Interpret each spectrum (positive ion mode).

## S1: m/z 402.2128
# medium (8–33 %)
107.086 [C8H11+] 204.087 [C8H14NO5+] 275.128 [C16H19O4+] 289.144 [C17H21O4+] 293.139 [C16H21O5+] 303.160 [C18H23O4+ loss of CH9NO4] 307.118 [C16H19O6+ loss of C3H13NO2] 317.139 [C18H21O5+ loss of CH11NO3] 321.134 [C17H21O6+ loss of C2H11NO2] 331.155 [C19H23O5+ loss of H9NO3] 335.150 [C18H23O6+ loss of CH9NO2] 339.144 [C17H23O7+ loss of C2H9NO] 353.161 [C18H25O7+ loss of CH7NO] 358.275
# strong (> 33 %)
107.049 [C7H7O+] 149.096 [C10H13O+] 218.103 [C9H16NO5+] 307.155 [C17H23O5+ loss of C2H9NO3] 321.170 [C18H25O5+ loss of CH7NO3] 349.165 [C19H25O6+ loss of 2 H2O + NH3] 367.138 367.176 [C19H27O7+ loss of H2O + NH3]
Annotation: Ion formula C19H32NO8+; adduct and structure open. Eluted at 367 s.

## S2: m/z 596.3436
# medium (8–33 %)
79.055 [C6H7+] 81.070 [C6H9+] 99.044 [C5H7O2+] 107.086 [C8H11+] 119.086 [C9H11+] 126.055 [C6H8NO2+] 128.034 [C5H6NO3+] 135.117 [C10H15+] 139.112 [C9H15O+] 145.101 [C11H13+] 147.117 [C11H15+] 181.122 [C11H17O2+] 300.181 [C15H26NO5+]
# strong (> 33 %)
93.070 [C7H9+] 95.086 [C7H11+] 121.101 [C9H13+] 163.112 [C11H15O+] 182.154 [C11H20NO+] 264.160 [C15H22NO3+] 265.144 [C15H21O4+] 282.170 [C15H24NO4+] 578.334 [C31H48NO9+ loss of H2O]
Annotation: Ion formula C31H50NO10+; adduct and structure open. Eluted at 496 s.

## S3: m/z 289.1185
# weak (≤ 8 %)
116.071 [C5H10NO2+] 175.124 [C11H15N2+] 186.055 [C11H8NO2+] 188.094 [C11H12N2O+•] 200.071 [C12H10NO2+ loss of C3H7NO2] 203.119 [C12H15N2O+ loss of C3H2O3] 214.073 217.050 [C12H9O4+ loss of C3H8N2] 228.089 229.098 [C13H13N2O2+ loss of C2H4O2] 229.123 229.158 231.138 240.131 243.138 251.115 261.124 [C14H17N2O3+ loss of CO] 271.134 271.169
# medium (8–33 %)
243.114 [C14H15N2O2+ loss of CH2O2] 271.108 [C15H15N2O3+ loss of H2O]
# strong (> 33 %)
289.118 [C15H17N2O4+ precursor]
Annotation: Ion C15H17N2O4+, likely [M+H]+ of C15H16N2O4; structure open. Eluted at 448 s.

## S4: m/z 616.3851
# weak (≤ 8 %)
79.055 [C6H7+] 81.070 [C6H9+] 91.054 [C7H7+] 93.070 [C7H9+] 95.049 [C6H7O+] 95.086 [C7H11+] 104.107 [C5H14NO+] 107.086 [C8H11+] 119.086 [C9H11+] 121.101 [C9H13+] 131.086 [C10H11+] 133.101 [C10H13+] 135.081 [C9H11O+] 145.101 [C11H13+] 171.117 [C13H15+]
# medium (8–33 %)
96.044 [C5H6NO+] 105.070 [C8H9+] 172.061 [C7H10NO4+]
# strong (> 33 %)
598.375 [C35H52NO7+ loss of H2O] 616.385 [C35H54NO8+ precursor]
Annotation: Ion formula C35H54NO8+; adduct and structure open. Eluted at 442 s.

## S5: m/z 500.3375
# weak (≤ 8 %)
81.070 [C6H9+] 93.070 [C7H9+] 95.049 [C6H7O+] 95.086 [C7H11+] 105.070 [C8H9+] 107.086 [C8H11+] 109.065 [C7H9O+] 119.086 [C9H11+] 121.065 [C8H9O+] 121.101 [C9H13+] 123.081 [C8H11O+] 133.102 [C10H13+] 135.081 [C9H11O+] 143.086 [C11H11+] 145.101 [C11H13+] 173.096 [C12H13O+] 216.175 [C15H22N+] 336.290 [C21H38NO2+] 465.218
# medium (8–33 %)
464.317 [C30H42NO3+ loss of 2 H2O] 482.327 [C30H44NO4+ loss of H2O]
# strong (> 33 %)
500.340 [C30H46NO5+ precursor]
Annotation: Ion formula C30H46NO5+; adduct and structure open. Eluted at 423 s.

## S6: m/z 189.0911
# weak (≤ 8 %)
79.054 [C6H7+] 129.070 [C10H9+ loss of C2H4O2] 133.065 [C9H9O+ loss of C3H4O] 145.065 [C10H9O+ loss of C2H4O] 147.116 161.132 171.081 [C12H11O+ loss of H2O] 174.067 [C11H10O2+•]
# medium (8–33 %)
91.054 [C7H7+ loss of C5H6O2] 119.086 [C9H11+ loss of C3H2O2] 128.062 [C10H8+•] 133.101 [C10H13+ loss of C2O2] 143.086 [C11H11+ loss of CH2O2] 145.101 [C11H13+ loss of CO2] 161.060 [C10H9O2+ loss of C2H4] 161.096 [C11H13O+ loss of CO] 171.117 174.104
# strong (> 33 %)
97.029 [C5H5O2+ loss of C7H8] 105.070 [C8H9+ loss of C4H4O2] 147.081 [C10H11O+ loss of C2H2O] 189.091 [C12H13O2+ precursor]
Annotation: Ion formula C12H13O2+; adduct and structure open. Eluted at 473 s.

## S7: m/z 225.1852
# medium (8–33 %)
91.054 [C7H7+] 95.086 [C7H11+] 105.070 [C8H9+] 107.086 [C8H11+] 109.101 [C8H13+] 111.081 [C7H11O+] 119.086 [C9H11+] 121.101 [C9H13+] 123.117 [C9H15+] 137.096 [C9H13O+ loss of C5H12O] 147.117 [C11H15+ loss of C3H10O2] 149.133 [C11H17+ loss of C3H8O2] 163.148 [C12H19+ loss of C2H6O2] 165.128 [C11H17O+ loss of C3H8O] 193.123
# strong (> 33 %)
81.070 [C6H9+] 93.070 [C7H9+] 109.065 [C7H9O+] 133.101 189.164 [C14H21+ loss of 2 H2O] 207.175 [C14H23O+ loss of H2O] 225.185 [C14H25O2+ precursor]
Annotation: Ion formula C14H25O2+; adduct and structure open. Eluted at 475 s.

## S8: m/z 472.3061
# weak (≤ 8 %)
81.070 [C6H9+] 93.070 [C7H9+] 95.086 [C7H11+] 105.070 [C8H9+] 107.049 [C7H7O+] 107.086 [C8H11+] 109.065 [C7H9O+] 119.085 [C9H11+] 121.101 [C9H13+] 135.081 [C9H11O+] 149.096 [C10H13O+] 178.123 [C11H16NO+] 183.102 [C10H15O3+] 190.159 [C13H20N+] 191.143 [C13H19O+] 192.138 [C12H18NO+] 236.165 [C14H22NO2+] 437.172 449.055
# medium (8–33 %)
440.072
# strong (> 33 %)
454.296 [C28H40NO4+ loss of H2O] 472.306 [C28H42NO5+ precursor]
Annotation: Ion formula C28H42NO5+; adduct and structure open. Eluted at 465 s.

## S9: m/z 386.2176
# weak (≤ 8 %)
95.086 [C7H11+] 107.086 [C8H11+] 109.065 [C7H9O+] 119.086 [C9H11+] 123.081 [C8H11O+] 135.081 [C9H11O+] 139.076 [C8H11O2+] 145.101 [C11H13+] 164.107 [C10H14NO+] 301.144 [C18H21O4+ loss of CH11NO3] 305.175 [C18H25O4+ loss of CH7NO3] 309.170 [C17H25O5+ loss of C2H7NO2]
# medium (8–33 %)
273.149 [C17H21O3+] 291.159 [C17H23O4+ loss of C2H9NO3] 294.170 [C16H24NO4+ loss of C3H8O3] 319.154 [C18H23O5+ loss of CH9NO2] 323.186 [C18H27O5+ loss of CH5NO2] 333.170 [C19H25O5+ loss of 2 H2O + NH3] 337.165 [C18H25O6+ loss of CH7NO] 351.180 [C19H27O6+ loss of H2O + NH3]
# strong (> 33 %)
206.154 [C13H20NO+] 224.165 [C13H22NO2+]
Annotation: Ion formula C19H32NO7+; adduct and structure open. Eluted at 460 s.

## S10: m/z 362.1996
# weak (≤ 8 %)
100.039 [C4H6NO2+] 118.050 [C4H8NO3+] 128.071 [C6H10NO2+] 192.069 [C7H14NO3S+] 344.189 [C17H30NO4S+ loss of H2O]
# medium (8–33 %)
110.060 [C6H8NO+] 280.191 [C16H26NO3+ loss of CH6O2S]
# strong (> 33 %)
298.202 [C16H28NO4+ loss of CH4OS]
Annotation: Level 4: C17H31NO5S | [M+H]+. Eluted at 362 s.

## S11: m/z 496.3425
# weak (≤ 8 %)
93.070 [C7H9+] 105.070 [C8H9+] 167.131 178.159 [C12H20N+] 180.139 [C11H18NO+] 194.154 [C12H20NO+] 208.170 [C13H22NO+] 220.170 [C14H22NO+] 236.201 [C15H26NO+] 248.201 [C16H26NO+] 262.217 [C17H28NO+] 274.216 [C18H28NO+] 354.280 [C24H36NO+] 368.295 [C25H38NO+]
# medium (8–33 %)
127.099 154.123 [C9H16NO+] 195.162 222.186 [C14H24NO+] 369.303 [C25H39NO+•] 478.333 [C31H44NO3+ loss of H2O]
# strong (> 33 %)
182.154 [C11H20NO+] 496.343 [C31H46NO4+ precursor]
Annotation: Ion formula C31H46NO4+; adduct and structure open. Eluted at 454 s.

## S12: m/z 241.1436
# medium (8–33 %)
93.070 [C7H9+] 95.086 [C7H11+] 109.101 [C8H13+] 119.086 [C9H11+] 123.080 [C8H11O+] 133.101 [C10H13+] 145.101 [C11H13+ loss of C2H8O4] 153.128 [C10H17O+ loss of C3H4O3] 159.117 [C12H15+ loss of CH6O4] 165.091 [C10H13O2+ loss of C3H8O2] 177.128 [C12H17O+ loss of CH2O2 + H2O] 191.107 209.118
# strong (> 33 %)
107.086 [C8H11+] 121.101 [C9H13+] 125.096 [C8H13O+] 135.117 [C10H15+] 163.112 [C11H15O+ loss of C2H6O3] 181.122 [C11H17O2+ loss of C2H4O2] 205.123 [C13H17O2+ loss of 2 H2O] 223.133 [C13H19O3+ loss of H2O] 241.143 [C13H21O4+ precursor]
Annotation: Level 3: related to the [M+H]+ ion of 3-Butylidene-6,7-dihydroxy-4,5,6,7-tetrahydro-2-benzofuran-1(3H)-one, CCC=Cc1oc(O)c2c1CCC(O)C2O, with +CH4 (+16.0313 Da). Ion C13H21O4+, neutral C13H20O4. The formula is firmer than the structure. Eluted at 480 s.

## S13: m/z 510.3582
# weak (≤ 8 %)
95.049 [C6H7O+] 150.128 [C10H16N+] 154.123 [C9H16NO+] 167.131 178.159 [C12H20N+] 194.154 [C12H20NO+] 220.170 [C14H22NO+] 223.194 274.217 [C18H28NO+] 288.233 [C19H30NO+] 326.248 [C22H32NO+]
# medium (8–33 %)
180.139 [C11H18NO+] 195.162 208.170 [C13H22NO+] 222.186 [C14H24NO+] 236.201 [C15H26NO+] 262.217 [C17H28NO+] 354.280 [C24H36NO+] 368.295 [C25H38NO+] 369.303 [C25H39NO+•]
# strong (> 33 %)
182.154 [C11H20NO+] 510.358 [C32H48NO4+ precursor]
Annotation: Tentative composition C32H48NO4+. Eluted at 504 s.

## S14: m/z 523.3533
# weak (≤ 8 %)
79.054 [C6H7+] 83.049 [C5H7O+] 93.070 [C7H9+] 95.086 [C7H11+] 105.070 [C8H9+] 107.085 [C8H11+] 109.065 [C7H9O+] 111.044 [C6H7O2+] 119.086 [C9H11+] 133.101 [C10H13+] 147.080 [C10H11O+] 188.107 [C12H14NO+] 256.171 [C17H22NO+] 264.175 [C19H22N+] 270.185 [C18H24NO+] 282.186 [C19H24NO+] 325.192 [C20H25N2O2+] 487.334
# medium (8–33 %)
81.070 [C6H9+] 158.097 [C11H12N+] 505.344 [C32H45N2O3+ loss of H2O]
# strong (> 33 %)
523.354 [C32H47N2O4+ precursor]
Annotation: Ion formula C32H47N2O4+; adduct and structure open. Eluted at 425 s.

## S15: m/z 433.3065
# weak (≤ 8 %)
80.050 [C5H6N+] 81.070 [C6H9+] 82.065 [C5H8N+] 93.070 [C7H9+] 95.086 [C7H11+] 105.070 [C8H9+] 107.086 [C8H11+] 110.097 [C7H12N+] 119.086 [C9H11+] 121.101 [C9H13+] 124.112 [C8H14N+] 133.101 [C10H13+] 150.128 [C10H16N+] 156.102 [C8H14NO2+] 161.096 [C11H13O+] 161.133 [C12H17+] 185.133 [C14H17+] 196.134 [C11H18NO2+] 203.144 [C14H19O+]
# medium (8–33 %)
170.118 [C9H16NO2+] 415.296 [C25H39N2O3+ loss of H2O]
# strong (> 33 %)
433.307 [C25H41N2O4+ precursor]
Annotation: Ion formula C25H41N2O4+; adduct and structure open. Eluted at 370 s.

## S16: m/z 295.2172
# weak (≤ 8 %)
107.086 [C8H11+] 111.092 [C6H11N2+] 119.086 [C9H11+] 134.096 [C9H12N+] 147.081 161.096 175.112 189.127 202.147 [C13H18N2+•] 203.107 203.156 217.087 217.123 231.138 249.149 259.134 263.165 277.144
# medium (8–33 %)
91.054 [C7H7+] 117.070 [C9H9+] 148.112 [C10H14N+]
# strong (> 33 %)
295.218 [C20H27N2+ precursor]
Annotation: Ion formula C20H27N2+; adduct and structure open. Eluted at 377 s.

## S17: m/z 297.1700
# weak (≤ 8 %)
85.065 [C5H9O+] 107.086 [C8H11+] 145.101 [C11H13+] 155.107 [C9H15O2+] 156.110 159.117 [C12H15+] 173.096 195.102 [C11H15O3+] 233.117 [C14H17O3+ loss of C2H8O2] 235.169 [C15H23O2+ loss of CH2O3] 237.147 247.134 [C15H19O3+ loss of CH6O2] 265.145 [C15H21O4+ loss of CH4O]
# medium (8–33 %)
109.065 [C7H9O+] 151.076 [C9H11O2+] 187.112 [C13H15O+] 205.123 [C13H17O2+ loss of C3H8O3] 219.138 [C14H19O2+ loss of C2H6O3] 243.138 [C16H19O2+ loss of 3 H2O] 279.161
# strong (> 33 %)
193.123 [C12H17O2+] 261.149 [C16H21O3+ loss of 2 H2O]
Annotation: Ion formula C16H25O5+; adduct and structure open. Eluted at 484 s.

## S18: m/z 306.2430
# weak (≤ 8 %)
81.070 [C6H9+] 83.086 [C6H11+] 84.045 [C4H6NO+] 93.070 [C7H9+] 102.055 [C4H8NO2+] 107.086 [C8H11+] 119.086 [C9H11+] 121.101 [C9H13+] 123.117 [C9H15+] 135.117 [C10H15+] 149.133 [C11H17+] 181.159 [C12H21O+] 246.113 246.222 [C17H28N+ loss of C2H4O2] 262.253 [C18H32N+ loss of CO2] 264.233 [C17H30NO+ loss of C2H2O] 274.108
# medium (8–33 %)
95.086 [C7H11+] 109.101 [C8H13+] 163.148 [C12H19+] 170.118 [C9H16NO2+]
# strong (> 33 %)
306.243 [C19H32NO2+ precursor]
Annotation: Ion formula C19H32NO2+; adduct and structure open. Eluted at 366 s.

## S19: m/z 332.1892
# weak (≤ 8 %)
93.070 [C7H9+] 102.092 [C5H12NO+] 107.086 [C8H11+] 133.101 [C10H13+] 141.073 [C8H13S+] 180.102 [C10H14NO2+] 181.106 [C11H17S+] 205.086 230.120 [C11H20NO2S+] 237.112 265.106
# medium (8–33 %)
127.058 [C7H11S+] 167.089 [C10H15S+] 184.116 [C10H18NS+] 186.131 [C10H20NS+] 198.149 [C11H20NO2+] 270.189 [C15H28NOS+ loss of CH2O3] 296.168 [C16H26NO2S+ loss of 2 H2O] 332.185 [C16H30NO4S+ precursor]
# strong (> 33 %)
169.105 [C10H17S+] 202.126 [C10H20NOS+] 248.132 [C11H22NO3S+ loss of C5H8O]
Annotation: Ion C16H30NO4S+, likely [M+H]+ of C16H29NO4S; structure open. Eluted at 406 s.

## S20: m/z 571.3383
# weak (≤ 8 %)
94.065 [C6H8N+] 96.081 [C6H10N+] 105.070 [C8H9+] 119.086 [C9H11+] 133.065 [C9H9O+] 133.101 [C10H13+] 150.128 [C10H16N+] 196.134 [C11H18NO2+] 318.243 [C20H32NO2+] 450.301 [C29H40NO3+]
# medium (8–33 %)
150.092 [C9H12NO+] 178.123 [C11H16NO+] 509.338 [C31H45N2O4+ loss of CH2O3] 571.339 [C32H47N2O7+ precursor]
# strong (> 33 %)
527.349 [C31H47N2O5+ loss of CO2]
Annotation: Ion C32H47N2O7+, likely [M+H]+ of C32H46N2O7; structure open. Eluted at 384 s.

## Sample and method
Source given for the study: Ocean Environmental Samples
Mass spectrometer: Q Exactive
Study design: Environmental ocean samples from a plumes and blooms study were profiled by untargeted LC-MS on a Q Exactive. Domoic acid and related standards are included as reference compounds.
Method: Q Exactive LC-MS
Data set: 220420 PlumesBlooms EnvMetabOrbi
Tags: Ocean
Repository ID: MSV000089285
